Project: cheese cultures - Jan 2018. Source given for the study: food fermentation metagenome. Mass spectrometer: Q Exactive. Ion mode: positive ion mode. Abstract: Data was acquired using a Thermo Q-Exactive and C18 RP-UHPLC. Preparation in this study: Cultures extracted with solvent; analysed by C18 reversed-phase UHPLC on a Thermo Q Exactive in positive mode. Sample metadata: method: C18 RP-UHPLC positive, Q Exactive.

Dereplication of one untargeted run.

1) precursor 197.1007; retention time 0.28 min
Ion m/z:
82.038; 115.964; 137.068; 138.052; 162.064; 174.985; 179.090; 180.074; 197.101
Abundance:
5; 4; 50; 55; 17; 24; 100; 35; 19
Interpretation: C6H14N4O2, seen as [M+Na]+. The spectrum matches Arginine, N=C(N)NCCCC(N)C(=O)O (MSI level 2). Belongs to Organic acids and derivatives / Carboxylic acids and derivatives.
Peak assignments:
  m/z 197.101 C6H14N4NaO2+ precursor
  m/z 180.074 C6H11N3NaO2+ loss of NH3
  m/z 179.090 C6H12N4NaO+ loss of H2O
  m/z 138.052 C5H9NNaO2+ loss of CH5N3
  m/z 137.068 C5H10N2NaO+ loss of CH4N2O

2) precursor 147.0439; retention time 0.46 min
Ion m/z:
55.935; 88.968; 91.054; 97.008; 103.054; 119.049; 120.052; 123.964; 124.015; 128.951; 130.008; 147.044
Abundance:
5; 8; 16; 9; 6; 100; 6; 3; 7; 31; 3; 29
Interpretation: Ion formula C9H7O2+; adduct and structure open. May be an in-source fragment.
Peak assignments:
  m/z 147.044 C9H7O2+ precursor
  m/z 119.049 C8H7O+ loss of CO
  m/z 103.054 C8H7+ loss of CO2
  m/z 91.054 C7H7+ loss of C2O2

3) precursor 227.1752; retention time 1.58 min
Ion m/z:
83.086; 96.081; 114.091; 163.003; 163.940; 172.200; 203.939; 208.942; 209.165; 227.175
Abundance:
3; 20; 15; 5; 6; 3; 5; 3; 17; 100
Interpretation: Ion formula C12H23N2O2+; adduct and structure open.
Peak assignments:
  m/z 227.175 C12H23N2O2+ precursor
  m/z 209.165 C12H21N2O+ loss of H2O
  m/z 114.091 C6H12NO+ loss of C6H11NO
  m/z 96.081 C6H10N+ loss of C6H13NO2
  m/z 83.086 C6H11+ loss of C6H12N2O2

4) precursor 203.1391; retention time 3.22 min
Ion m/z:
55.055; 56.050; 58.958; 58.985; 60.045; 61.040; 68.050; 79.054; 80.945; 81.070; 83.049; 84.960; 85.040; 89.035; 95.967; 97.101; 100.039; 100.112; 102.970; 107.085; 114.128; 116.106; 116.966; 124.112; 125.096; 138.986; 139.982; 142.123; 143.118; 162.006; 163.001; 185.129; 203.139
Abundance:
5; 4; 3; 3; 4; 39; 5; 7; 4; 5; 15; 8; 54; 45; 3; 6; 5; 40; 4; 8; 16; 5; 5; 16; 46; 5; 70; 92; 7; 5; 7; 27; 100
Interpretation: Ion formula C9H19N2O3+; adduct and structure open.
Peak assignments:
  m/z 203.139 C9H19N2O3+ precursor
  m/z 185.129 C9H17N2O2+ loss of H2O
  m/z 143.118 C7H15N2O+ loss of C2H4O2
  m/z 142.123 C8H16NO+ loss of CH3NO2
  m/z 125.096 C8H13O+ loss of CH6N2O2
  m/z 124.112 C8H14N+ loss of CH5NO3
  m/z 116.106 C6H14NO+ loss of C3H5NO2
  m/z 114.128 C7H16N+ loss of C2H3NO3
  m/z 107.085 C8H11+ loss of CH8N2O3
  m/z 100.112 C6H14N+ loss of C3H5NO3
  m/z 100.039 C4H6NO2+ loss of C5H13NO
  m/z 97.101 C7H13+ loss of C2H6N2O3
  m/z 89.035 C2H5N2O2+ loss of C7H14O
  m/z 85.040 C3H5N2O+ loss of C6H14O2
  m/z 83.049 C5H7O+ loss of C4H12N2O2
  m/z 81.070 C6H9+ loss of C3H10N2O3
  m/z 79.054 C6H7+ loss of C3H12N2O3
  m/z 68.050 C4H6N+ loss of C5H13NO3
  m/z 60.045 C2H6NO+ loss of C7H13NO2
  m/z 56.050 C3H6N+ loss of C6H13NO3
  m/z 55.055 C4H7+ loss of C5H12N2O3

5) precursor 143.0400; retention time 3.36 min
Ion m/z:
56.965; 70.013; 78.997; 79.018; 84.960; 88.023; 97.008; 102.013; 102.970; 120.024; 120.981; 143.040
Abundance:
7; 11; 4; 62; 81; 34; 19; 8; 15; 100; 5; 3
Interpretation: Unassigned.

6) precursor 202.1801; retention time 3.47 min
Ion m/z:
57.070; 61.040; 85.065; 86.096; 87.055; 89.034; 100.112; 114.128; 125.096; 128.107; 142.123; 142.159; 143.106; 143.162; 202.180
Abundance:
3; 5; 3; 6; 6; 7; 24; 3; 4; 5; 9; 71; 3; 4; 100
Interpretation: Ion C11H24NO2+, likely [M+H]+ of C11H23NO2; structure open.
Peak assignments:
  m/z 202.180 C11H24NO2+ precursor
  m/z 143.106 C8H15O2+ loss of C3H9N
  m/z 142.159 C9H20N+ loss of C2H4O2
  m/z 142.123 C8H16NO+ loss of C3H8O
  m/z 128.107 C7H14NO+ loss of C4H10O
  m/z 125.096 C8H13O+ loss of C3H11NO
  m/z 114.128 C7H16N+ loss of C4H8O2
  m/z 100.112 C6H14N+ loss of C5H10O2
  m/z 86.096 C5H12N+ loss of C6H12O2
  m/z 85.065 C5H9O+ loss of C6H15NO
  m/z 57.070 C4H9+ loss of C7H15NO2

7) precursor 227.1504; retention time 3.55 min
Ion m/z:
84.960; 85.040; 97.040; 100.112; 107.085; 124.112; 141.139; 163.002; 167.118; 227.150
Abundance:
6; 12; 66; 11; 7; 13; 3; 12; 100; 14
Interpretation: Ion C10H19N4O2+, likely [M+H]+ of C10H18N4O2; structure open.
Peak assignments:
  m/z 227.150 C10H19N4O2+ precursor
  m/z 167.118 C9H15N2O+ loss of CH4N2O
  m/z 124.112 C8H14N+ loss of C2H5N3O2
  m/z 107.085 C8H11+ loss of C2H8N4O2
  m/z 100.112 C6H14N+ loss of C4H5N3O2
  m/z 97.040 C4H5N2O+ loss of C6H14N2O
  m/z 85.040 C3H5N2O+ loss of C7H14N2O
Chance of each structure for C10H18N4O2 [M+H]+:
  CCCCCC1NC(=O)NC2NC(=O)NC12 (in silico), p=16%
  CCCCCC12NC(=O)NC1(C)NC(=O)N2, p=5%
  other, p=79%

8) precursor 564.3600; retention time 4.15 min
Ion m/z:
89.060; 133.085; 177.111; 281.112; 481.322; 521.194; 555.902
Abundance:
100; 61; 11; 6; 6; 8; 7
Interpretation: C24H50O13, seen as [M+NH4]+; assigned to dodecaethylene glycol, OCCOCCOCCOCCOCCOCCOCCOCCOCCOCCOCCOCCO. Class: Organooxygen compounds.
Peak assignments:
  m/z 177.111 C8H17O4+ (*CCOCCOCCOCCO)
  m/z 133.085 C6H13O3+ (*CCOCCOCCO)
  m/z 89.060 C4H9O2+ (*CCOCCO)
Chance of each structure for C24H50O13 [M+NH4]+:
  dodecaethylene glycol, OCCOCCOCCOCCOCCOCCOCCOCCOCCOCCOCCOCCO, p=94%
  other, p=6%
